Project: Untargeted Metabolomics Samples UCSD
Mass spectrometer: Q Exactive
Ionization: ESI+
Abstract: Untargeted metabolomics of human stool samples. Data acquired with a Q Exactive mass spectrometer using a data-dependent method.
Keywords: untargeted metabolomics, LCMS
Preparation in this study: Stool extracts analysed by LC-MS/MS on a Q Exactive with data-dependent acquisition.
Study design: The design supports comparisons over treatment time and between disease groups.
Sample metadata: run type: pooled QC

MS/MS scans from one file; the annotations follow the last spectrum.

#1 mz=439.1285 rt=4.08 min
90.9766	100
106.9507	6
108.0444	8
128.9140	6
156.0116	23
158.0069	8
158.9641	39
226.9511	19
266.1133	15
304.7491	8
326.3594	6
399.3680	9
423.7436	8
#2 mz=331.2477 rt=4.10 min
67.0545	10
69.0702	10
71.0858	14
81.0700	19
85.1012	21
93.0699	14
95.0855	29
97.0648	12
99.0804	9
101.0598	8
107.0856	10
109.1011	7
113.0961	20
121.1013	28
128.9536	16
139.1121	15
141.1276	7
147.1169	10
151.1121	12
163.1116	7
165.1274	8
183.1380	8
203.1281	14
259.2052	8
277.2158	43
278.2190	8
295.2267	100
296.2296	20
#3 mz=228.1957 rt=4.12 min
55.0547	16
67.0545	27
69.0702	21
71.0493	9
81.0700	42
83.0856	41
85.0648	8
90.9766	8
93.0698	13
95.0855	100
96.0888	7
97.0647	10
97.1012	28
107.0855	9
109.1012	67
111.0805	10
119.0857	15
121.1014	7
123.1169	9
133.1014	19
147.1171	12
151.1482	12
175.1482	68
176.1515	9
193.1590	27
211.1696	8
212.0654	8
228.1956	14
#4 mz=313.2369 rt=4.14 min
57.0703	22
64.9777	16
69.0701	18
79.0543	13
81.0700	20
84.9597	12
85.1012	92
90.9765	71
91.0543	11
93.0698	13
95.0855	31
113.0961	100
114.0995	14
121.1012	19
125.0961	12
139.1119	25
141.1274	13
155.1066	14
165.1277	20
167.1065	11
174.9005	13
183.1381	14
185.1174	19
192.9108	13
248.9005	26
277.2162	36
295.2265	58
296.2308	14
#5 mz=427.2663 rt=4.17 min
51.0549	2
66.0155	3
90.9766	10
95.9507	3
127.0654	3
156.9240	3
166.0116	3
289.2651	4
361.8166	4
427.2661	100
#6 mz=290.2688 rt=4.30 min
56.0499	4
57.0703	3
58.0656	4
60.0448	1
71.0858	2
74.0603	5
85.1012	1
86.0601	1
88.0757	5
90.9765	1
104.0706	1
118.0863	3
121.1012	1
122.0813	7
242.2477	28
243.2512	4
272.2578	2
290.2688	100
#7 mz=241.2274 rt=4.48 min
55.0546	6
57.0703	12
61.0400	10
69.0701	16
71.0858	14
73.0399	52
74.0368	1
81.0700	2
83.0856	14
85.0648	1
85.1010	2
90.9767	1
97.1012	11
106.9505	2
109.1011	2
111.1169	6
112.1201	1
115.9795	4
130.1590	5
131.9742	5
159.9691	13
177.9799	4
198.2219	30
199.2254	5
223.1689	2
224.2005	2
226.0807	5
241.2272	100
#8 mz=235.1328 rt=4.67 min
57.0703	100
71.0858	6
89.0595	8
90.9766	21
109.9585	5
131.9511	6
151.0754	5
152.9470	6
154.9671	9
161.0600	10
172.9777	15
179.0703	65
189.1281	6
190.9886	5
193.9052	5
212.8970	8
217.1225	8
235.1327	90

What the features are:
1 (439.1285): Not annotated.
2 (331.2477): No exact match. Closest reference: FA 18:1;O2 ([M+H]+ 315.2530), shifted by +15.9949 (+O). That gives C18H34O5 ([M+H]+). Treat the relationship as a lead only.
Peaks:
m/z 67.0545 C5H7+
m/z 69.0702 C5H9+
m/z 71.0858 C5H11+
m/z 81.0700 C6H9+
m/z 85.1012 C6H13+
m/z 93.0699 C7H9+
m/z 95.0855 C7H11+
m/z 97.0648 C6H9O+
m/z 99.0804 C6H11O+
m/z 101.0598 C5H9O2+
m/z 107.0856 C8H11+
m/z 109.1011 C8H13+
m/z 113.0961 C7H13O+
m/z 121.1013 C9H13+
m/z 139.1121 C9H15O+
m/z 147.1169 C11H15+
m/z 151.1121 C10H15O+
m/z 163.1116 C11H15O+
m/z 165.1274 C11H17O+
m/z 183.1380 C11H19O2+
m/z 203.1281 C10H19O4+
m/z 259.2052 C18H27O+
m/z 277.2158 C18H29O2+
m/z 295.2267 C18H31O3+
3 (228.1957): The ion is C13H26NO2+. Class: Fatty Acyls. Confidence 1.00.
Peaks:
m/z 55.0547 C4H7+
m/z 67.0545 C5H7+
m/z 69.0702 C5H9+
m/z 71.0493 C4H7O+
m/z 81.0700 C6H9+
m/z 83.0856 C6H11+
m/z 85.0648 C5H9O+
m/z 93.0698 C7H9+
m/z 95.0855 C7H11+
m/z 97.0647 C6H9O+
m/z 97.1012 C7H13+
m/z 107.0855 C8H11+
m/z 109.1012 C8H13+
m/z 111.0805 C7H11O+
m/z 119.0857 C9H11+
m/z 121.1014 C9H13+
m/z 123.1169 C9H15+
m/z 133.1014 C10H13+
m/z 147.1171 C11H15+
m/z 151.1482 C11H19+
m/z 175.1482 C13H19+
m/z 193.1590 C13H21O+
m/z 211.1696 C13H23O2+
m/z 228.1956 precursor
4 (313.2369): The ion is C18H33O4+. Confidence 0.99.
Peaks:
m/z 57.0703 C4H9+
m/z 69.0701 C5H9+
m/z 79.0543 C6H7+
m/z 81.0700 C6H9+
m/z 85.1012 C6H13+
m/z 91.0543 C7H7+
m/z 93.0698 C7H9+
m/z 95.0855 C7H11+
m/z 113.0961 C7H13O+
m/z 121.1012 C9H13+
m/z 125.0961 C8H13O+
m/z 139.1119 C9H15O+
m/z 141.1274 C9H17O+
m/z 155.1066 C9H15O2+
m/z 165.1277 C11H17O+
m/z 167.1065 C10H15O2+
m/z 183.1381 C11H19O2+
m/z 185.1174 C10H17O3+
m/z 277.2162 C18H29O2+
m/z 295.2265 C18H31O3+
Chance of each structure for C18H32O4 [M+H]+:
10,12-dioxooctadecanoic acid, CCCCCCC(=O)CC(=O)CCCCCCCCC(=O)O 13%
none of these 87%
5 (427.2663): No confident match or formula.
6 (290.2688): Ion C16H36NO3+, likely [M+H]+ of C16H35NO3; structure open. Class: Organonitrogen compounds.
Peaks:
m/z 56.0499 C3H6N+
m/z 57.0703 C4H9+
m/z 58.0656 C3H8N+
m/z 60.0448 C2H6NO+
m/z 71.0858 C5H11+
m/z 74.0603 C3H8NO+
m/z 85.1012 C6H13+
m/z 88.0757 C4H10NO+
m/z 118.0863 C5H12NO2+
m/z 122.0813 C4H12NO3+
m/z 242.2477 C15H32NO+
m/z 272.2578 C16H34NO2+
m/z 290.2688 precursor
Chance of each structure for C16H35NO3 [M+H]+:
N,N-bis(2-hydroxyethyl)dodecan-1-amine oxide, CCCCCCCCCCCC[N+]([O-])(CCO)CCO 49%
none of these 51%
7 (241.2274): Ion C14H29N2O+, likely [M+H]+ of C14H28N2O; structure open. Confidence 0.89.
Peaks:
m/z 55.0546 C4H7+
m/z 57.0703 C4H9+
m/z 69.0701 C5H9+
m/z 71.0858 C5H11+
m/z 73.0399 C2H5N2O+
m/z 83.0856 C6H11+
m/z 97.1012 C7H13+
m/z 111.1169 C8H15+
m/z 130.1590 C8H20N+
m/z 198.2219 C13H28N+
m/z 224.2005 C14H26NO+
m/z 241.2272 precursor
Chance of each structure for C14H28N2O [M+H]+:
5,5-dipentyl-1,3-diazinan-2-one, CCCCCC1(CCCCC)CNC(=O)NC1 8%
4-undecylimidazolidin-2-one, CCCCCCCCCCCC1CNC(=O)N1 8%
none of these 84%
8 (235.1328): Ion C14H19O3+, likely [M+H]+ of C14H18O3; structure open.
Peaks:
m/z 57.0703 C4H9+
m/z 71.0858 C5H11+
m/z 151.0754 C9H11O2+
m/z 161.0600 C10H9O2+
m/z 179.0703 C10H11O3+
m/z 189.1281 C13H17O+
m/z 217.1225 C14H17O2+
m/z 235.1327 precursor
Chance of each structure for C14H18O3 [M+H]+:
7-tert-butyl-5,8-dihydroxy-3,4-dihydro-2H-naphthalen-1-one, CC(C)(C)c1cc(O)c2c(c1O)C(=O)CCC2 9%
1-(3-acetyl-5-tert-butyl-2-hydroxyphenyl)ethanone, CC(=O)c1cc(C(C)(C)C)cc(C(C)=O)c1O 4%
CC(C)(C)c1cc(C(=O)O)c(O)c2c1CCC2 4%
none of these 83%
